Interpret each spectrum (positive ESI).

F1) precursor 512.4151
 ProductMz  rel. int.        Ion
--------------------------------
    89.062          6
    89.078          2
   133.086         11 C6H13O3+
   177.111          9 C8H17O4+
   221.141          2
   277.914          5
   327.200         49 C14H31O8+
   451.995          5
   495.385         32 C26H55O8+
   512.411        100 C26H58NO8+ precursor
Assignment: C26H58NO8+; most likely C26H54O8 as [M+NH4]+. No structure assigned. Class: Organooxygen compounds. Estimated probability 0.96. Elutes at 7 s.
Possible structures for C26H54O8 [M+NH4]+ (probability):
Dodecylheptaglycol, CCCCCCCCCCCCOCCOCCOCCOCCOCCOCCOCCO, p=0.18
CCCCCCCCCCC(C)OCCOCCOCCOCCOCCOCCOCCO (in silico), p=0.07
CCCCCCCC(CCCC)OCCOCCOCCOCCOCCOCCOCCO, p=0.06
other, p=0.69

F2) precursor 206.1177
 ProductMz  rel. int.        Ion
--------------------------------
    59.053          2
   115.056          3
   119.048          2   C8H7O+
   128.056          2
   129.070          3   C10H9+
   130.064          5   C9H8N+
   131.049          4   C9H7O+
   133.063          2
   134.059          5  C8H8NO+
   143.084          2
   148.076          6 C9H10NO+
   164.948          3
   170.100          2
   172.077          3 C11H10NO+
   173.085          4
   174.092          4 C11H12NO+
   176.069          4 C10H10NO2+
   188.108          7 C12H14NO+
   189.095          4
   190.087         18 C11H12NO2+
   191.094         18
   206.118        100 C12H16NO2+ precursor
Assignment: Composition C12H16NO2+; not identified further. Estimated probability 0.99. Elutes at 26 s.

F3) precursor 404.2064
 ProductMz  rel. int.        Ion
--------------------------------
    69.035          3
    77.038          2
    83.049          1
    93.069          3
   103.055          1
   105.071         29    C8H9+
   119.048          2
   121.064         21   C8H9O+
   129.054          3
   147.065          4 C6H11O4+
   267.122         13 C14H19O5+
   281.102          4
   351.231          1
   369.172          2
   385.944          1
   387.180        100 C22H27O6+
   387.256          1
   404.207         23 C22H30NO6+ precursor
Assignment: C22H30NO6+; most likely C22H26O6 as [M+NH4]+. No structure assigned. Estimated probability 0.99. Elutes at 35 s.
Possible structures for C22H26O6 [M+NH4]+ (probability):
Cc1ccc(C2OC3COC(c4ccc(C)cc4)OC3C(C(O)CO)O2)cc1, p=0.47
Cc1cccc(C2OC3COC(c4cccc(C)c4)OC3C(C(O)CO)O2)c1, p=0.06
Cc1ccccc1C1OC2COC(c3ccccc3C)OC2C(C(O)CO)O1, p=0.05
Cc1ccc(C2OCC(C3OC(c4ccc(C)cc4)OC3C(O)CO)O2)cc1, p=0.04
other, p=0.38

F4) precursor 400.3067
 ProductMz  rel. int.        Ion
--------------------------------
    88.113         46
   121.064         19   C8H9O+
   165.090         13 C10H13O2+
   257.963          3
   271.154         81 C14H23O5+
   300.161          9
   339.970         19
   383.277        100 C22H39O5+
   400.305         56 C22H42NO5+ precursor
Assignment: Composition C22H42NO5+; not identified further. Estimated probability 0.99. Elutes at 80 s.

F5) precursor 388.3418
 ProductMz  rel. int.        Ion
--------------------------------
    57.074          3
    71.087          4
    83.050          2
    89.059          4
   101.060          9  C5H9O2+
   111.045         11  C6H7O2+
   129.054         51  C6H9O3+
   133.086          4
   144.089          1
   147.064         16 C6H11O4+
   155.911          1
   205.186          1
   222.883          1
   241.177         18
   259.190         14 C14H27O4+
   328.077          2
   347.091          2
   371.117          2
   371.224         16
   371.243          3
   371.316        100 C22H43O4+
   388.345          6 C22H46NO4+ precursor
Assignment: Composition C22H46NO4+; not identified further. Estimated probability 1.00. Elutes at 247 s.

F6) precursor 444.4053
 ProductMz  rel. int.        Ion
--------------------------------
    57.073          3
    71.088          3
    81.077          1
   121.102          7   C9H13+
   139.112         14  C9H15O+
   149.097          2
   172.943          2
   175.917          4
   185.117         93 C10H17O3+
   203.129         19 C10H19O4+
   217.933          1
   217.966          1
   235.978          3
   297.242          9
   297.965          1
   315.251         23 C18H35O4+
   427.378        100 C26H51O4+
   444.404         21 C26H54NO4+ precursor
Assignment: Composition C26H54NO4+; not identified further. Class: Fatty Acyls. Estimated probability 1.00. Elutes at 343 s.

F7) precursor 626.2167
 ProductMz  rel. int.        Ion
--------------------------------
   191.001          4
   207.031          4
   223.065         31 C8H15O5S+
   267.001         10
   268.980          5
   281.048         50
   285.012          6
   297.079          3
   341.006          5
   341.023         16
   355.070         92
   359.025          5 C17H11O7S+
   371.103        100 C22H20KO3+
   429.093         20 C20H22KO8+
   445.101          3
   445.122         33
   503.105          3
   503.808          6
   519.131          5
   564.118         13
   607.837          5
   626.223         85 C31H41KNO8S+ precursor
Assignment: Formula C31H41NO8S ([M+K]+), rings plus double bonds: 12. No structure assigned. Elutes at 371 s.

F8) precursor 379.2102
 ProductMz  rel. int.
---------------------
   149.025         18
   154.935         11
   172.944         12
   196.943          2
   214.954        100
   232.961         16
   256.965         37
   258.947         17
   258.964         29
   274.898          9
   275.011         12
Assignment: Not annotated. Elutes at 383 s.

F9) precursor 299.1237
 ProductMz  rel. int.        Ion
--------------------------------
    57.070          2
    59.061          2
    96.953         18
   130.939         77 H4O2PS2+
   153.014          4
   187.001        100 C4H12O2PS2+
   243.064         34 C8H20O2PS2+
Assignment: C12H28O2PS2+; most likely C12H27O2PS2 as [M+H]+. No structure assigned. Estimated probability 0.95. Elutes at 456 s.
Possible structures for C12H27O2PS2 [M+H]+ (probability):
1-bis(butylsulfanyl)phosphoryloxybutane, CCCCOP(=O)(SCCCC)SCCCC, p=0.08
CC(C)COP(=O)(SCC(C)C)SCC(C)C, p=0.08
2-bis(butan-2-ylsulfanyl)phosphoryloxybutane, CCC(C)OP(=O)(SC(C)CC)SC(C)CC, p=0.03
other, p=0.81

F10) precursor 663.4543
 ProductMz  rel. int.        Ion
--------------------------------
   327.076          1
   383.140          3 C22H24O4P+
   439.201         12 C26H32O4P+
   495.265         43 C30H40O4P+
   551.327         36 C34H48O4P+
   607.389         41 C38H56O4P+
   661.345          1
   663.451        100 C42H64O4P+ precursor
Assignment: Level 2: Tris(2,4-di-tert-butylphenyl)phosphate | C42H63O4P | [M+H]+ | CC(C)(C)c1ccc(OP(=O)(Oc2ccc(C(C)(C)C)cc2C(C)(C)C)Oc2ccc(C(C)(C)C)cc2C(C)(C)C)c(C(C)(C)C)c1 Stereochemistry is not determined. Elutes at 459 s.

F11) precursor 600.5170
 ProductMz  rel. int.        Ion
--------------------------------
    85.102          3
   127.120          6
   183.171          7
   355.284          9 C21H39O4+
   383.317         89 C23H43O4+
   408.195         11
   411.343         14 C25H47O4+
   439.354          2
   439.382         41 C27H51O4+
   467.413          6
   600.521        100 C35H70NO6+ precursor
Assignment: [M+NH4]+ of TG 32:0, C35H66O6 (rule-based lipid annotation). Sum composition; the individual chains are not resolved. Elutes at 471 s.

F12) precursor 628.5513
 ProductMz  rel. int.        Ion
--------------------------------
    57.071          1
   109.101          1
   127.111          2
   183.174          2
   211.204          1
   223.066          4
   266.997          2
   281.050          2
   297.084          1
   341.016          2
   355.071         12
   355.287          8 C21H39O4+
   371.099         15
   383.316         49 C23H43O4+
   411.348         64 C25H47O4+
   429.096          4
   439.381         21 C27H51O4+
   445.118          3
   467.409         47 C29H55O4+
   495.440          7 C31H59O4+
   523.471          1
   628.551        100 C37H74NO6+ precursor
Assignment: [M+NH4]+ of TG 34:0, C37H70O6 (rule-based lipid annotation). Sum composition; the individual chains are not resolved. Elutes at 501 s.

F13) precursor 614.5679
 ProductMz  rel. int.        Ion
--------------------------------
   100.111          1
   281.017          3
   313.272         43 C19H37O3+
   341.304         42 C21H41O3+
   415.255          4
   579.370          3
   579.535        100 C37H71O4+
   597.554          4
   614.568         39 C37H76NO5+ precursor
Assignment: DG 16:0_18:0, C37H72O5, [M+NH4]+; diacylglycerol by its class-specific fragments. Elutes at 506 s.

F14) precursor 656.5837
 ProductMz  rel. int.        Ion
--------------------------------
   183.173          4 C12H23O+
   309.044          3
   327.059          2
   383.315          4 C23H43O4+
   411.346         20 C25H47O4+
   439.378        100 C27H51O4+
   467.409         15 C29H55O4+
   495.440          5 C31H59O4+
   591.375          6
   621.417          1
   656.581         82 C39H78NO6+ precursor
Assignment: Level 3: TG 36:0 | C39H74O6 | [M+NH4]+. Elutes at 524 s.

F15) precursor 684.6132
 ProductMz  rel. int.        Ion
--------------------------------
   183.175          4 C12H23O+
   211.204          1
   221.084          1
   341.018          4
   355.074          3
   411.343          6 C25H47O4+
   429.085          7
   439.378         55 C27H51O4+
   467.410         97 C29H55O4+
   495.440          9 C31H59O4+
   517.364          1
   523.469          4
   624.314          2
   684.614        100 C41H82NO6+ precursor
Assignment: [M+NH4]+ of TG 38:0, C41H78O6 (rule-based lipid annotation). Sum composition; the individual chains are not resolved. Elutes at 547 s.

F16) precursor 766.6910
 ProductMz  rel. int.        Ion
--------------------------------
   102.128          2  C6H16N+
   103.131          1
   465.392          2 C29H53O4+
   467.408         13 C29H55O4+
   493.426         11 C31H57O4+
   495.441         17 C31H59O4+
   507.445          2 C32H59O4+
   509.459          4 C32H61O4+
   521.456         26 C33H61O4+
   523.472         11 C33H63O4+
   535.468          1
   549.486         12 C35H65O4+
   577.518          5 C37H69O4+
   605.554          1 C39H73O4+
   725.516          1
   749.494          3
   766.689        100 C47H92NO6+ precursor
Assignment: [M+NH4]+ of TG 44:1, C47H88O6 (rule-based lipid annotation). Elutes at 595 s.

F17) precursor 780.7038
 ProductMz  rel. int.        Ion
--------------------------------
   223.049          4
   299.257          2 C18H35O3+
   313.277          1
   475.330          5
   493.333          3
   493.355          2
   493.433          2
   507.434          5
   507.452          2
   509.454         28 C32H61O4+
   521.455         16 C33H61O4+
   523.476          5 C33H63O4+
   535.474         15 C34H63O4+
   537.465          1
   537.490          4 C34H65O4+
   549.490          8 C35H65O4+
   727.613          1
   744.638          3
   745.621         25
   745.666          1 C48H89O5+
   763.640         11
   780.706        100 C48H94NO6+ precursor
Assignment: Lipid: TG 45:1 (C48H90O6, [M+NH4]+). Elutes at 602 s.

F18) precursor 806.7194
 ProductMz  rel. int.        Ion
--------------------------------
   209.019          1
   221.047          1
   285.243          1
   414.262          3
   415.267          7
   457.052          4
   473.328          1
   507.437          9 C32H59O4+
   521.450          6
   533.461          6 C34H61O4+
   535.474         47 C34H63O4+
   547.474         18 C35H63O4+
   549.487         10 C35H65O4+
   561.498          6
   563.506         10 C36H67O4+
   681.306          4
   746.522          2
   753.636          2
   771.656          5
   771.685          3 C50H91O5+
   789.710          2
   806.722        100 C50H96NO6+ precursor
Assignment: Level 3: TG 47:2 | C50H92O6 | [M+NH4]+. Sum composition; the individual chains are not resolved. Elutes at 603 s.

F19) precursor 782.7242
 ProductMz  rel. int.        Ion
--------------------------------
   481.405          1
   481.431          1
   495.439          4 C31H59O4+
   507.849          1
   509.454         44 C32H61O4+
   523.469         34 C33H63O4+
   537.486         34 C34H65O4+
   551.504          6 C35H67O4+
   565.507          2
   565.541          1
   702.528          1
   747.615          3
   782.720        100 C48H96NO6+ precursor
Assignment: Level 3: TG 45:0 | C48H92O6 | [M+NH4]+. Elutes at 614 s.

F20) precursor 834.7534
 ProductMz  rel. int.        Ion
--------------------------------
   313.273          1 C19H37O3+
   427.378          1 C26H51O4+
   444.404          1
   535.469         12 C34H63O4+
   537.492          2 C34H65O4+
   547.460          3
   549.487         13 C35H65O4+
   561.486         10 C36H65O4+
   563.505         24 C36H67O4+
   575.505          8 C37H67O4+
   577.518          6 C37H69O4+
   589.517          3 C38H69O4+
   834.755        100 C52H100NO6+ precursor
Assignment: Lipid: TG 49:2 (C52H96O6, [M+NH4]+). Elutes at 622 s.

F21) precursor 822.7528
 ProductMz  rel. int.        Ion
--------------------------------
   239.238          1
   313.272          1
   521.456          2 C33H61O4+
   523.472         14 C33H63O4+
   535.471          2 C34H63O4+
   537.490          3 C34H65O4+
   549.488         37 C35H65O4+
   551.502         28 C35H67O4+
   563.503          6 C36H67O4+
   565.526          1
   577.517         12 C37H69O4+
   745.637          1
   822.753        100 C51H100NO6+ precursor
Assignment: triacylglycerol; TG 48:1; C51H96O6; [M+NH4]+. Elutes at 625 s.

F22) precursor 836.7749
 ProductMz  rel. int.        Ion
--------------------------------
   239.234          1
   341.306          1
   521.453          2 C33H61O4+
   535.476          5 C34H63O4+
   535.503          3 C35H67O3+
   537.482         18
   549.465          1
   549.490         11 C35H65O4+
   551.502         12 C35H67O4+
   563.505         33 C36H67O4+
   564.508          1
   565.520         20 C36H69O4+
   577.493          1
   577.521         16 C37H69O4+
   579.534          1 C37H71O4+
   591.536          6 C38H71O4+
   593.563          1
   605.554          2 C39H73O4+
   774.459          1
   776.496          1
   819.590          2
   836.768        100 C52H102NO6+ precursor
Assignment: C52H102NO6+; most likely C52H98O6 as [M+NH4]+. No structure assigned. Estimated probability 0.98. Elutes at 632 s.

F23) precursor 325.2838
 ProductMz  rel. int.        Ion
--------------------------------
    98.100          1
    98.976          3
   100.113          3  C6H14N+
   116.949          2
   142.926          2
   142.997          2
   158.999          3
   160.954          1
   163.148          2  C12H19+
   177.008          7
   180.173         19 C12H22N+
   208.169         39 C13H22NO+
   220.999          6
   226.180         12 C13H24NO2+
   237.061          2
   237.076          2
   264.989          1
   308.167          2
   308.259         19 C19H34NO2+
   325.284        100 C19H37N2O2+ precursor
Assignment: Composition C19H37N2O2+; not identified further. Estimated probability 0.99. Elutes at 1104 s.

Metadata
Sample origin: Homo sapiens
Sample metadata: material: lipid standards; run type: standard
Dataset: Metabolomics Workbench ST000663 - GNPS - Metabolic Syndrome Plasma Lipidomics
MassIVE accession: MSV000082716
